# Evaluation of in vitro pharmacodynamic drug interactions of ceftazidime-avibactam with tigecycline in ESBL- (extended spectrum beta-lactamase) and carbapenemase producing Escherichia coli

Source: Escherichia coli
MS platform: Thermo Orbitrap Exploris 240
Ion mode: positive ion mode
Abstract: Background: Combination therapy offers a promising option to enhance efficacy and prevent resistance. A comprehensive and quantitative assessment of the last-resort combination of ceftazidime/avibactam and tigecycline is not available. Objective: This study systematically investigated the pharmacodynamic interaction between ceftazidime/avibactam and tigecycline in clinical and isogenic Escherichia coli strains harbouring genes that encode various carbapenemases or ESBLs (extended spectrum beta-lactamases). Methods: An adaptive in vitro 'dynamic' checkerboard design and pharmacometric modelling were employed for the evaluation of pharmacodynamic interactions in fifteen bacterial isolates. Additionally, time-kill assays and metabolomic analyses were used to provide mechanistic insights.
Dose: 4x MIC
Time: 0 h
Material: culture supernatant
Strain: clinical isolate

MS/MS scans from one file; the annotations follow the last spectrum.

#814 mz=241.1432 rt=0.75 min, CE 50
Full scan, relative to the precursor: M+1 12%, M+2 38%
Mz=55.0544 y=7 id=C4H7+ loss of C9H14O4
Mz=69.0698 y=5 id=C5H9+ loss of C8H12O4
Mz=72.0808 y=11
Mz=79.0540 y=17 id=C6H7+ loss of C7H14O4
Mz=82.0650 y=7
Mz=86.0963 y=8
Mz=91.0543 y=23 id=C7H7+ loss of C6H14O4
Mz=93.0698 y=11 id=C7H9+ loss of C6H12O4
Mz=105.0698 y=9 id=C8H9+ loss of C5H12O4
Mz=107.0854 y=100 id=C8H11+ loss of C5H10O4
Mz=117.0700 y=11 id=C9H9+ loss of C4H12O4
Mz=121.0649 y=8 id=C8H9O+ loss of C5H12O3
Mz=135.0803 y=68 id=C9H11O+ loss of C4H10O3
Mz=163.0745 y=16 id=C10H11O2+ loss of C3H10O2
#818 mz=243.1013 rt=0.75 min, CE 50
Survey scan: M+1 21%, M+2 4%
Mz=70.0650 y=5
Mz=77.0384 y=12 id=C6H5+ loss of C9H10O3
Mz=84.0807 y=6
Mz=91.0540 y=8 id=C7H7+ loss of C8H8O3
Mz=95.0493 y=5 id=C6H7O+ loss of C9H8O2
Mz=95.0855 y=5 id=C7H11+ loss of C8H4O3
Mz=98.0601 y=8
Mz=98.0961 y=8
Mz=105.0333 y=100 id=C7H5O+ loss of C8H10O2
Mz=143.0856 y=5 id=C11H11+ loss of C4H4O3
Mz=169.1011 y=8 id=C13H13+ loss of C2H2O3
Mz=173.0592 y=7 id=C11H9O2+ loss of C4H6O
Mz=197.0958 y=5 id=C14H13O+ loss of CH2O2
Mz=215.1062 y=6 id=C14H15O2+ loss of CO
#846 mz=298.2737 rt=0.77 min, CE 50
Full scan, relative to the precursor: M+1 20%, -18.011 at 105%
Mz=55.0541 y=53 id=C4H7+
Mz=57.0697 y=100 id=C4H9+
Mz=58.0649 y=16 id=C3H8N+
Mz=67.0541 y=43 id=C5H7+
Mz=69.0698 y=53 id=C5H9+
Mz=71.0855 y=45 id=C5H11+
Mz=74.0963 y=18 id=C4H12N+
Mz=81.0697 y=62 id=C6H9+
Mz=83.0852 y=28 id=C6H11+
Mz=85.1009 y=15 id=C6H13+
Mz=95.0853 y=58 id=C7H11+
Mz=97.1009 y=25 id=C7H13+
Mz=109.1013 y=27 id=C8H13+ loss of C10H23NO2
Mz=158.1900 y=14 id=C10H24N+ loss of C8H12O2
#854 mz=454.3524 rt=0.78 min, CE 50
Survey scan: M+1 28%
Mz=55.0542 y=85 id=C4H7+
Mz=57.0699 y=31 id=C4H9+
Mz=67.0541 y=56 id=C5H7+
Mz=69.0698 y=58 id=C5H9+
Mz=81.0694 y=100 id=C6H9+
Mz=83.0853 y=87 id=C6H11+
Mz=84.0800 y=21 id=C5H10N+
Mz=91.0541 y=44 id=C7H7+
Mz=93.0699 y=27 id=C7H9+
Mz=95.0855 y=73 id=C7H11+
Mz=100.0759 y=31 id=C5H10NO+
Mz=109.1010 y=39 id=C8H13+
Mz=121.1005 y=25 id=C9H13+
Mz=272.1441 y=24
#857 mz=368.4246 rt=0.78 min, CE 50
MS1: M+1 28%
Mz=55.0543 y=1
Mz=57.0698 y=10 id=C4H9+
Mz=58.0649 y=3 id=C3H8N+
Mz=59.0490 y=1
Mz=60.0807 y=33 id=C3H10N+
Mz=64.8858 y=1
Mz=71.0854 y=3 id=C5H11+
Mz=85.1008 y=1
Mz=86.0967 y=1
Mz=132.1307 y=1
Mz=211.9350 y=1
Mz=368.4249 y=100 id=C25H54N+ precursor
#859 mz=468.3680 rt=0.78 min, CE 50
Mz=55.0542 y=33 id=C4H7+
Mz=57.0698 y=83 id=C4H9+
Mz=67.0541 y=30 id=C5H7+
Mz=69.0698 y=32 id=C5H9+
Mz=71.0853 y=42 id=C5H11+
Mz=81.0699 y=31 id=C6H9+
Mz=83.0853 y=21 id=C6H11+
Mz=85.1010 y=16 id=C6H13+
Mz=89.0595 y=100
Mz=91.0545 y=20 id=C7H7+
Mz=95.0856 y=27 id=C7H11+
Mz=97.1011 y=13 id=C7H13+
Mz=109.1011 y=17 id=C8H13+
Mz=133.0861 y=27
#865 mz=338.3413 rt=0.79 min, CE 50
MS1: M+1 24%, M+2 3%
Mz=55.0542 y=74 id=C4H7+
Mz=57.0698 y=92 id=C4H9+
Mz=67.0541 y=26 id=C5H7+
Mz=69.0698 y=100 id=C5H9+
Mz=71.0855 y=42 id=C5H11+
Mz=81.0698 y=36 id=C6H9+
Mz=83.0854 y=73 id=C6H11+
Mz=85.1013 y=18 id=C6H13+
Mz=93.0700 y=17 id=C7H9+
Mz=95.0855 y=44 id=C7H11+
Mz=97.1012 y=42 id=C7H13+
Mz=111.1169 y=17 id=C8H15+
Mz=114.0913 y=15 id=C6H12NO+
Mz=135.1170 y=16 id=C10H15+
#877 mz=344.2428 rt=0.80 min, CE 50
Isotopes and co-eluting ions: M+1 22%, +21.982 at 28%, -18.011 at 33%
Mz=55.0541 y=62 id=C4H7+
Mz=67.0541 y=51 id=C5H7+
Mz=77.9871 y=28
Mz=79.0542 y=25 id=C6H7+
Mz=81.0695 y=33 id=C6H9+
Mz=83.0855 y=37 id=C6H11+
Mz=86.0965 y=100 id=C5H12N+
Mz=95.0855 y=36 id=C7H11+
Mz=99.9342 y=27
Mz=237.2708 y=28
#883 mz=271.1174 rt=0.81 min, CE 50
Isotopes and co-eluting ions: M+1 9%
Mz=55.0541 y=38 id=C4H7+
Mz=67.0540 y=21 id=C5H7+
Mz=81.0697 y=30 id=C6H9+ loss of C7H10O6
Mz=83.0854 y=20 id=C6H11+ loss of C7H8O6
Mz=93.0697 y=58 id=C7H9+ loss of C6H10O6
Mz=95.0854 y=100 id=C7H11+ loss of C6H8O6
Mz=105.0697 y=40 id=C8H9+ loss of C5H10O6
Mz=107.0855 y=32 id=C8H11+ loss of C5H8O6
Mz=111.0804 y=21 id=C7H11O+ loss of C6H8O5
Mz=123.0804 y=63 id=C8H11O+ loss of C5H8O5
Mz=139.0752 y=23 id=C8H11O2+ loss of C5H8O4
Mz=141.0909 y=44 id=C8H13O2+ loss of C5H6O4
Mz=167.1068 y=21 id=C10H15O2+ loss of C3H4O4
Mz=169.0857 y=27 id=C9H13O3+ loss of C4H6O3
#941 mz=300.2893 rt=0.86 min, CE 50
Mz=57.0698 y=53 id=C4H9+
Mz=58.0650 y=100 id=C3H8N+
Mz=69.0696 y=16 id=C5H9+
Mz=70.0651 y=37 id=C4H8N+
Mz=71.0855 y=16 id=C5H11+
Mz=72.0804 y=23 id=C4H10N+
Mz=86.0965 y=55 id=C5H12N+
Mz=104.0708 y=54 id=C4H10NO2+ loss of C14H28
Mz=113.1516 y=15
Mz=127.0139 y=18
Mz=300.2885 y=88 id=C18H38NO2+ precursor
#1073 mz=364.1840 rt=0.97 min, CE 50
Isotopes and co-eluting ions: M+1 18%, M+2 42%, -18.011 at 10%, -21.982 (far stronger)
Mz=70.0652 y=13 id=C4H8N+
Mz=72.0807 y=17 id=C4H10N+
Mz=86.0961 y=9 id=C5H12N+
Mz=103.0550 y=8 id=C8H7+
Mz=120.0808 y=23 id=C8H10N+
Mz=129.1449 y=7
Mz=138.0522 y=13 id=C5H9NNaO2+
Mz=154.0835 y=24 id=C6H13NNaO2+
Mz=164.0691 y=13
Mz=227.1214 y=8
Mz=251.1027 y=14 id=C12H15N2O4+ loss of C4H12NNaO
Mz=251.1359 y=100 id=C11H20N2NaO3+ loss of C5H7NO2
Mz=265.1164 y=22 id=C11H18N2NaO4+ loss of C5H9NO
Mz=268.9509 y=7
#1689 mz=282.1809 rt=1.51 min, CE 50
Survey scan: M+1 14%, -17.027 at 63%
Mz=70.0652 y=5 id=C4H8N+
Mz=82.0650 y=10 id=C5H8N+
Mz=83.0727 y=6
Mz=123.0916 y=100 id=C7H11N2+ loss of C7H13NO3
#1758 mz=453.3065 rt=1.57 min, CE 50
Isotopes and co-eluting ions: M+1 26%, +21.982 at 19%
Mz=56.0496 y=8 id=C3H6N+
Mz=69.0699 y=16 id=C5H9+
Mz=70.0650 y=72 id=C4H8N+
Mz=84.0808 y=25 id=C5H10N+
Mz=86.0966 y=9 id=C5H12N+
Mz=98.0963 y=100 id=C6H12N+
Mz=112.1119 y=16 id=C7H14N+
Mz=167.1543 y=58 id=C10H19N2+
Mz=195.1492 y=31 id=C11H19N2O+
Mz=211.1808 y=8 id=C12H23N2O+
Mz=215.1393 y=11 id=C10H19N2O3+
Mz=223.1440 y=34 id=C12H19N2O2+
Mz=347.1535 y=3
Mz=431.4331 y=3
#2217 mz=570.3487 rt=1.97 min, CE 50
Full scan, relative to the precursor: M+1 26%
Mz=70.0649 y=69 id=C4H8N+
Mz=72.0806 y=78 id=C4H10N+
Mz=84.0445 y=15 id=C4H6NO+
Mz=86.0963 y=100 id=C5H12N+
Mz=110.0707 y=25 id=C5H8N3+
Mz=397.3376 y=12
#2327 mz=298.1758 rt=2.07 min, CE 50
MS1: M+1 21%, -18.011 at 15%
Mz=69.0698 y=8 id=C5H9+
Mz=70.0651 y=100 id=C4H8N+
Mz=72.0808 y=17 id=C4H10N+
Mz=78.0247 y=4
Mz=84.0806 y=9 id=C5H10N+
Mz=86.0963 y=36 id=C5H12N+
Mz=98.0964 y=26 id=C6H12N+
Mz=167.1544 y=11 id=C10H19N2+ loss of C4H5NO4
Mz=195.1479 y=7 id=C11H19N2O+ loss of C3H5NO3
Mz=283.8857 y=4
#2469 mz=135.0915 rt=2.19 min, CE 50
Mz=80.0497 y=2 id=C5H6N+ loss of C3H5N
Mz=107.0604 y=7 id=C6H7N2+ loss of C2H4
Mz=125.0702 y=4
Mz=135.0916 y=100 id=C8H11N2+ precursor
#3261 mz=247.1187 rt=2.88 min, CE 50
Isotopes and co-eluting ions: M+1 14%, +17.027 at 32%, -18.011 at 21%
Mz=70.0650 y=25 id=C4H8N+ loss of C8H7N3O2
Mz=72.0807 y=61 id=C4H10N+ loss of C8H5N3O2
Mz=82.0524 y=50
Mz=82.0650 y=20 id=C5H8N+ loss of C7H7N3O2
Mz=86.0962 y=18
Mz=110.0708 y=20 id=C5H8N3+ loss of C7H7NO2
Mz=120.0807 y=56 id=C8H10N+ loss of C4H5N3O2
Mz=130.0648 y=16 id=C9H8N+ loss of C3H7N3O2
Mz=139.0862 y=27 id=C7H11N2O+ loss of C5H4N2O
Mz=158.0598 y=34 id=C10H8NO+ loss of C2H7N3O
Mz=174.1032 y=23 id=C10H12N3+ loss of C2H3NO2
Mz=201.1035 y=15
Mz=219.1241 y=100 id=C11H15N4O+ loss of CO
Mz=247.1189 y=59 id=C12H15N4O2+ precursor
#4463 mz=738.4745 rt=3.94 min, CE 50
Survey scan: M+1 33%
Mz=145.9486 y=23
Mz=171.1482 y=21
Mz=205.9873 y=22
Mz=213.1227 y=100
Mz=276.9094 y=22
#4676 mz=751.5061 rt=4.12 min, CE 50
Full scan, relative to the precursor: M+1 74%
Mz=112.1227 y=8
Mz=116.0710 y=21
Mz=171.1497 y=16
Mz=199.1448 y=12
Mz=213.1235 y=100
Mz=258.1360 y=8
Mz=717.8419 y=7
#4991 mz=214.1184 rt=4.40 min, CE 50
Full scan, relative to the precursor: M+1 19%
Mz=70.0650 y=85 id=C4H8N+ loss of C5H8N2O3
Mz=72.0808 y=4 id=C4H10N+ loss of C5H6N2O3
Mz=79.0541 y=7 id=C6H7+ loss of C3H9N3O3
Mz=94.0653 y=10 id=C6H8N+ loss of C3H8N2O3
Mz=95.0600 y=13 id=C5H7N2+ loss of C4H9NO3
Mz=121.0759 y=28 id=C7H9N2+ loss of C2H7NO3
Mz=138.1023 y=72 id=C7H12N3+ loss of C2H4O3
Mz=154.0652 y=14
Mz=154.0971 y=5 id=C7H12N3O+ loss of C2H4O2
Mz=167.0727 y=7
Mz=168.0808 y=28
Mz=182.0923 y=100 id=C8H12N3O2+ loss of CH4O
Mz=196.1083 y=4 id=C9H14N3O2+ loss of H2O
Mz=214.1181 y=16 id=C9H16N3O3+ precursor

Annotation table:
814 (241.1432): Ion C13H21O4+, likely [M+H]+ of C13H20O4; structure open.
Candidates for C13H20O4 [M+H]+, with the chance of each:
12% CCOC(=O)C(C)=CC1C(C(=O)OC)C1(C)C
6% 1-O-ethyl 9-O-methyl (2E,7E)-2-methylnona-2,7-dienedioate, CCOC(=O)C(C)=CCCCC=CC(=O)OC
5% CCOC(=O)C1C(C=C(C)C(=O)OC)C1(C)C
4% CCOC(=O)C(C)=CC=CCC(C)C(=O)OC
73% other
818 (243.1013): Ion formula C15H15O3+; adduct and structure open.
846 (298.2737): Ion formula C18H36NO2+; adduct and structure open.
854 (454.3524): Ion formula C26H48NO5+; adduct and structure open.
857 (368.4246): Ion formula C25H54N+; adduct and structure open.
859 (468.3680): Ion formula C27H50NO5+; adduct and structure open.
865 (338.3413): Ion C22H44NO+, likely [M+H]+ of C22H43NO; structure open.
877 (344.2428): Ion C18H34NO5+, likely [M+H]+ of C18H33NO5; structure open. Class: Carboxylic acids and derivatives.
Candidates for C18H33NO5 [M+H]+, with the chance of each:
20% CC(C)CC(NC(=O)CCCCCCCCCCC(=O)O)C(=O)O (in silico)
4% N-Myristoyl Aspartic acid, CCCCCCCCCCCCCC(=O)NC(CC(=O)O)C(=O)O
76% other
883 (271.1174): Ion formula C13H19O6+; adduct and structure open.
941 (300.2893): Ion formula C18H38NO2+; adduct and structure open.
Candidates, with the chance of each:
6% laurcetium, CCCCCCCCCCCC[N+](C)(C)CC(=O)OCC as [M]+
4% carboxymethyl-dimethyl-tetradecylazanium, CCCCCCCCCCCCCC[N+](C)(C)CC(=O)O as [M+H]+
90% other
1073 (364.1840): Ion C16H27N3NaO5+, likely [M+Na]+ of C16H27N3O5; structure open.
1689 (282.1809): Ion C14H24N3O3+, likely [M+H]+ of C14H23N3O3; structure open.
1758 (453.3065): Best ion formula, uncertain: C23H41N4O5+.
2217 (570.3487): Best ion formula, uncertain: C27H48N5O8+.
2327 (298.1758): Ion C14H24N3O4+, likely [M+H]+ of C14H23N3O4; structure open.
2469 (135.0915): Ion formula C8H11N2+; adduct and structure open.
3261 (247.1187): Best ion formula, uncertain: C12H15N4O2+.
4463 (738.4745): No confident match or formula.
4676 (751.5061): No annotation.
4991 (214.1184): Ion C9H16N3O3+, likely [M+H]+ of C9H15N3O3; structure open.
